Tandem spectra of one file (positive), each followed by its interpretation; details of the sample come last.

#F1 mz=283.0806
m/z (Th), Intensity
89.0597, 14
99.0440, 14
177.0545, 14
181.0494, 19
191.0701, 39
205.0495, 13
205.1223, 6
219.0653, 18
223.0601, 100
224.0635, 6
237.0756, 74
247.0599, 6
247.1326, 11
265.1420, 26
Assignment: Likely formula C13H14O7 ([M+H]+, ion C13H15O7+). Estimated probability 0.87. Elutes at 1.9 min.
Possible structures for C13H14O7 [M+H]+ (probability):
5% 2-[2,5-bis(carboxymethyl)-4-methoxyphenyl]acetic acid, COc1cc(CC(=O)O)c(CC(=O)O)cc1CC(=O)O
3% 2-(4-methoxyphenyl)propane-1,2,3-tricarboxylic acid, COc1ccc(C(CC(=O)O)(CC(=O)O)C(=O)O)cc1
3% 2-[3-(2-carboxyethyl)-4-hydroxyphenoxy]-3-oxobutanoic acid, CC(=O)C(Oc1ccc(O)c(CCC(=O)O)c1)C(=O)O
89% not listed
Assigned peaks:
89.0597 = C4H9O2+
99.0440 = C5H7O2+
177.0545 = C10H9O3+
181.0494 = C9H9O4+
191.0701 = C11H11O3+
205.0495 = C11H9O4+
219.0653 = C12H11O4+
223.0601 = C11H11O5+
237.0756 = C12H13O5+
247.0599 = C13H11O5+

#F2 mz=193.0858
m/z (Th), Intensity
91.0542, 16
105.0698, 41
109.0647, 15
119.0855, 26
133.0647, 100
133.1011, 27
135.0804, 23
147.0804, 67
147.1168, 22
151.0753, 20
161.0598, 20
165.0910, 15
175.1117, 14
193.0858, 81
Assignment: Ion formula C11H13O3+; adduct and structure open. Estimated probability 1.00. Elutes at 2.0 min.
Assigned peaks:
91.0542 = C7H7+
105.0698 = C8H9+
109.0647 = C7H9O+
119.0855 = C9H11+
133.0647 = C9H9O+
135.0804 = C9H11O+
147.0804 = C10H11O+
151.0753 = C9H11O2+
161.0598 = C10H9O2+
165.0910 = C10H13O2+
193.0858 = C11H13O3+ precursor

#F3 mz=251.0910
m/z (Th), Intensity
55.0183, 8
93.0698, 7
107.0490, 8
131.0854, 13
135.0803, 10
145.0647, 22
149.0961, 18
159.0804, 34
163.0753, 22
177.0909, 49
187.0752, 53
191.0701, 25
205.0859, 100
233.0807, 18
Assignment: Ion formula C13H15O5+; adduct and structure open. Estimated probability 1.00. Elutes at 1.8 min.
Assigned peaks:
55.0183 = C3H3O+
93.0698 = C7H9+
107.0490 = C7H7O+
131.0854 = C10H11+
135.0803 = C9H11O+
145.0647 = C10H9O+
149.0961 = C10H13O+
159.0804 = C11H11O+
163.0753 = C10H11O2+
177.0909 = C11H13O2+
187.0752 = C12H11O2+
191.0701 = C11H11O3+
205.0859 = C12H13O3+
233.0807 = C13H13O4+

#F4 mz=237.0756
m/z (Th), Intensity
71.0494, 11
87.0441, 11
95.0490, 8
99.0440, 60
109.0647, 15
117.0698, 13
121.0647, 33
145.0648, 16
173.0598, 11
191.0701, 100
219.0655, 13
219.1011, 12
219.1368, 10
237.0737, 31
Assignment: Ion formula C12H13O5+; adduct and structure open. Estimated probability 1.00. Co-elutes with F1, which gives this ion as a fragment: possibly formed in the source. Elutes at 1.9 min.
Assigned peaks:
71.0494 = C4H7O+
87.0441 = C4H7O2+
95.0490 = C6H7O+
99.0440 = C5H7O2+
109.0647 = C7H9O+
117.0698 = C9H9+
121.0647 = C8H9O+
145.0648 = C10H9O+
173.0598 = C11H9O2+
191.0701 = C11H11O3+
219.0655 = C12H11O4+
237.0737 = C12H13O5+ precursor

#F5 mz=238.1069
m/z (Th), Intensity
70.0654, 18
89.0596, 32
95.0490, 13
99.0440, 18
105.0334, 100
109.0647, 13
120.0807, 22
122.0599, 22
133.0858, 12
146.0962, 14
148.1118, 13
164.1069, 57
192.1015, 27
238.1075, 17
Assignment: Likely formula C12H15NO4 ([M+H]+, ion C12H16NO4+). Estimated probability 0.91. Elutes at 1.8 min.
Possible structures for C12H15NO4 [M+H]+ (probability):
8% CC1OC(=O)Cn2c(C=O)ccc2C(O)C1C
4% CC1OC(=O)C(n2c(C=O)ccc2CO)C1C
4% CC(C)=CC=C1C=C(C(=O)O)NC(C(=O)O)C1
84% not listed
Assigned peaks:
70.0654 = C4H8N+
89.0596 = C4H9O2+
95.0490 = C6H7O+
99.0440 = C5H7O2+
105.0334 = C7H5O+
109.0647 = C7H9O+
120.0807 = C8H10N+
122.0599 = C7H8NO+
133.0858 = C6H13O3+
146.0962 = C10H12N+
148.1118 = C10H14N+
164.1069 = C10H14NO+
192.1015 = C11H14NO2+
238.1075 = C12H16NO4+ precursor

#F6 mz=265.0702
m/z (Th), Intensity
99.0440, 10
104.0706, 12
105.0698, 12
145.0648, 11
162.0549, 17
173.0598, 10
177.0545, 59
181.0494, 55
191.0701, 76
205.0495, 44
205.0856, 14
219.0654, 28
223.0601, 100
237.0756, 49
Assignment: Ion formula C13H13O6+; adduct and structure open. Estimated probability 0.97. Elutes at 1.9 min.
Assigned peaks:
99.0440 = C5H7O2+
105.0698 = C8H9+
145.0648 = C10H9O+
173.0598 = C11H9O2+
177.0545 = C10H9O3+
181.0494 = C9H9O4+
191.0701 = C11H11O3+
205.0495 = C11H9O4+
219.0654 = C12H11O4+
223.0601 = C11H11O5+
237.0756 = C12H13O5+

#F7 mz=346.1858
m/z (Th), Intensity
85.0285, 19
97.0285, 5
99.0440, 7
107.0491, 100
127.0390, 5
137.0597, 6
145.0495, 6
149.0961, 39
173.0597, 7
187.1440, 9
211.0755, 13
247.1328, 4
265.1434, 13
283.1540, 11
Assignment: Likely formula C16H24O7 ([M+NH4]+, ion C16H28NO7+). Estimated probability 0.98. Elutes at 1.9 min.
Possible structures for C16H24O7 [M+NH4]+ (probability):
42% Rhododendrin, CC(CCc1ccc(O)cc1)OC1OC(CO)C(O)C(O)C1O
19% CC(O)CCc1ccc(OC2OC(CO)C(O)C(O)C2O)cc1
3% CC(CCc1ccc(O)cc1)OC1C(O)C(O)OC(CO)C1O
36% not listed
Assigned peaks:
85.0285 = C4H5O2+
97.0285 = C5H5O2+
99.0440 = C5H7O2+
107.0491 = C7H7O+
127.0390 = C6H7O3+
137.0597 = C8H9O2+
145.0495 = C6H9O4+
149.0961 = C10H13O+
173.0597 = C11H9O2+
247.1328 = C15H19O3+
265.1434 = C15H21O4+
283.1540 = C15H23O5+

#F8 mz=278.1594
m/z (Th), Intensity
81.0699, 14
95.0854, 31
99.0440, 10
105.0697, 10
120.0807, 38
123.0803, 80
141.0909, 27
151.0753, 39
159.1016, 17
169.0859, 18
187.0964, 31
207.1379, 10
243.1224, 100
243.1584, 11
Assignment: Ion formula C12H24NO6+; adduct and structure open. Estimated probability 0.98. Elutes at 1.8 min.
Assigned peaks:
81.0699 = C6H9+
95.0854 = C7H11+
99.0440 = C5H7O2+
105.0697 = C8H9+
123.0803 = C8H11O+
141.0909 = C8H13O2+
151.0753 = C9H11O2+
159.1016 = C8H15O3+
169.0859 = C9H13O3+
187.0964 = C9H15O4+
243.1224 = C12H19O5+

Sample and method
Source given for the study: environmental samples
MS platform: Q Exactive
Preparation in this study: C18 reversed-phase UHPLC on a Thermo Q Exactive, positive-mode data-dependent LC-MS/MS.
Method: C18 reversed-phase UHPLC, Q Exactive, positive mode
Title: EMP 500 Metabolomics
